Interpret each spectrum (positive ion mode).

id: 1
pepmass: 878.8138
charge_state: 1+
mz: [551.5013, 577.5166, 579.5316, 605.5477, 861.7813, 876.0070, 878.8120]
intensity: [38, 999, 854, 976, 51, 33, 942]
label: [null, "C37H69O4+", "C37H71O4+", "C39H73O4+", null, null, "C55H108NO6+ precursor"]
Interpretation: triacylglycerol; TG 52:1; C55H104O6; [M+NH4]+. Eluted at 648 s.

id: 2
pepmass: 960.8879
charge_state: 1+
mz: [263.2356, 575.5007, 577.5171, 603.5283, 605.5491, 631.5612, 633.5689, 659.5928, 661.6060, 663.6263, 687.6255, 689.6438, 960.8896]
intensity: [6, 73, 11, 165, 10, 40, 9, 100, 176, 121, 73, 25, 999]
label: [null, "C37H67O4+", "C37H69O4+", null, "C39H73O4+", null, null, null, null, "C43H83O4+", "C45H83O4+", "C45H85O4+", "C61H118NO6+ precursor"]
Interpretation: Level 3: TG 58:2 | C61H114O6 | [M+NH4]+. Eluted at 678 s.

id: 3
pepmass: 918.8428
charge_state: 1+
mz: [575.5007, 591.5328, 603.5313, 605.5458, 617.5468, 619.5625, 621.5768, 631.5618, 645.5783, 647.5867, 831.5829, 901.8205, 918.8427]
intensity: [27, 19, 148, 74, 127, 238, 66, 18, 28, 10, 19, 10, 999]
label: ["C37H67O4+", "C38H71O4+", "C39H71O4+", null, "C40H73O4+", "C40H75O4+", null, null, "C42H77O4+", null, null, "C58H109O6+ loss of NH3", "C58H112NO6+ precursor"]
Interpretation: triacylglycerol; TG 55:2; C58H108O6; [M+NH4]+. Sum composition; the individual chains are not resolved. Eluted at 658 s.

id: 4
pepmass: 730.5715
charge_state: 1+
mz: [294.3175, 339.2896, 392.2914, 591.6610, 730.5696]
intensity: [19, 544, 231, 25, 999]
label: [null, "C21H39O3+", "C20H43NO4P+", null, "C41H81NO7P+ precursor"]
Interpretation: The ion is C41H81NO7P+. Likely class: Glycerophospholipids. Eluted at 654 s.

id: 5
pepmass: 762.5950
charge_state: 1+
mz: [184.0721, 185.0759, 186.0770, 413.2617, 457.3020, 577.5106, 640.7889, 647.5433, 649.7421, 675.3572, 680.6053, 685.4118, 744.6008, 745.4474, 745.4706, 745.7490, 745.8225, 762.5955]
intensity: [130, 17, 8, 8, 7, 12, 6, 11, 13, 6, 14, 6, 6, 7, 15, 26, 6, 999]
label: ["C9H12O4+•", null, null, null, null, null, null, null, null, null, null, null, null, null, null, null, null, "C42H85NO8P+ precursor"]
Interpretation: [M+H]+ of PC 34:0, C42H84NO8P (rule-based lipid annotation). Eluted at 709 s.

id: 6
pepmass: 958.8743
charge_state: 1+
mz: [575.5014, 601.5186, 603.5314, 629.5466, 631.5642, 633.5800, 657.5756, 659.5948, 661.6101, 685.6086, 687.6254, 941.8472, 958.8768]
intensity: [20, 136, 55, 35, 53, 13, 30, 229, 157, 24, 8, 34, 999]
label: ["C37H67O4+", "C39H69O4+", "C39H71O4+", "C41H73O4+", "C41H75O4+", "C41H77O4+", null, "C43H79O4+", "C43H81O4+", null, null, null, "C61H116NO6+ precursor"]
Interpretation: triacylglycerol; TG 58:3; C61H112O6; [M+NH4]+. Eluted at 665 s.

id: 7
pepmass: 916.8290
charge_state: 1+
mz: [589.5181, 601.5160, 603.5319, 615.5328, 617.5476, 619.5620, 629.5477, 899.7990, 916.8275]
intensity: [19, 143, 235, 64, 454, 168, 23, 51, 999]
label: ["C38H69O4+", "C39H69O4+", "C39H71O4+", "C40H71O4+", "C40H73O4+", null, "C41H73O4+", null, "C58H110NO6+ precursor"]
Interpretation: Lipid: TG 55:3 (C58H106O6, [M+NH4]+). Only the total of carbons and double bonds is known. Eluted at 645 s.

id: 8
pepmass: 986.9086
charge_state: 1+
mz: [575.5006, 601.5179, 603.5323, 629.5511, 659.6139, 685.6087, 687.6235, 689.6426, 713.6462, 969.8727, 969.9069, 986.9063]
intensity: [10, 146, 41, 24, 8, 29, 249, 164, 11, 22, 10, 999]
label: [null, "C39H69O4+", "C39H71O4+", "C41H73O4+", null, null, null, "C45H85O4+", "C47H85O4+", null, null, "C63H120NO6+ precursor"]
Interpretation: Lipid: TG 60:3 (C63H116O6, [M+NH4]+). Sum composition; the individual chains are not resolved. Eluted at 678 s.

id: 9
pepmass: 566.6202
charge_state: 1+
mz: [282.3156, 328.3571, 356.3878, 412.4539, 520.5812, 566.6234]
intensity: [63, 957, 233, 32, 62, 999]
label: ["C19H40N+", "C21H46NO+", "C23H50NO+", null, "C36H74N+ loss of C2H6O", "C38H80NO+ precursor"]
Interpretation: The ion is C38H80NO+. Likely class: Organonitrogen compounds. Eluted at 664 s.
Possible structures for C38H79NO [M+H]+ (probability): 7% N-ethyl-N-octadecyloctadecan-1-amine oxide, CCCCCCCCCCCCCCCCCC[N+]([O-])(CC)CCCCCCCCCCCCCCCCCC | 5% N-ethoxy-N-octadecyloctadecan-1-amine, CCCCCCCCCCCCCCCCCCN(CCCCCCCCCCCCCCCCCC)OCC | 88% not listed

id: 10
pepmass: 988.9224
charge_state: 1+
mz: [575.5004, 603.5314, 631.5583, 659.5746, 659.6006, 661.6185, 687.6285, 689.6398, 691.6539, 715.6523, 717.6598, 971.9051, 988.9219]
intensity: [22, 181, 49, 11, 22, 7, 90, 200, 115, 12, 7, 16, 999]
label: ["C37H67O4+", "C39H71O4+", null, null, "C43H79O4+", null, "C45H83O4+", null, null, null, null, "C63H119O6+ loss of NH3", "C63H122NO6+ precursor"]
Interpretation: [M+NH4]+ of TG 60:2, C63H118O6 (rule-based lipid annotation). Eluted at 694 s.

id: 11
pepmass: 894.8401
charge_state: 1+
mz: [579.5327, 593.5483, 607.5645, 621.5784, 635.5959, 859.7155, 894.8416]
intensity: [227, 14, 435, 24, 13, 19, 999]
label: ["C37H71O4+", null, "C39H75O4+", "C40H77O4+", null, null, "C56H112NO6+ precursor"]
Interpretation: [M+NH4]+ of TG 53:0, C56H108O6 (rule-based lipid annotation). Eluted at 668 s.

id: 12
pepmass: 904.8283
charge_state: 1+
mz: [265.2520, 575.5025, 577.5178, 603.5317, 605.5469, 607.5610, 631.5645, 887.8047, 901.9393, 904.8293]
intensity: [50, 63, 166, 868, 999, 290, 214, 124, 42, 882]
label: ["C18H33O+", "C37H67O4+", "C37H69O4+", "C39H71O4+", "C39H73O4+", null, "C41H75O4+", "C57H107O6+ loss of NH3", null, "C57H110NO6+ precursor"]
Interpretation: Lipid: TG 54:2 (C57H106O6, [M+NH4]+). Only the total of carbons and double bonds is known. Eluted at 650 s.

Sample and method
Organism: Mus musculus
Treatment: high-fat diet plus streptozotocin
Time: 16 weeks of age
Strain: C57BL/6
Material: dorsal root ganglia
Data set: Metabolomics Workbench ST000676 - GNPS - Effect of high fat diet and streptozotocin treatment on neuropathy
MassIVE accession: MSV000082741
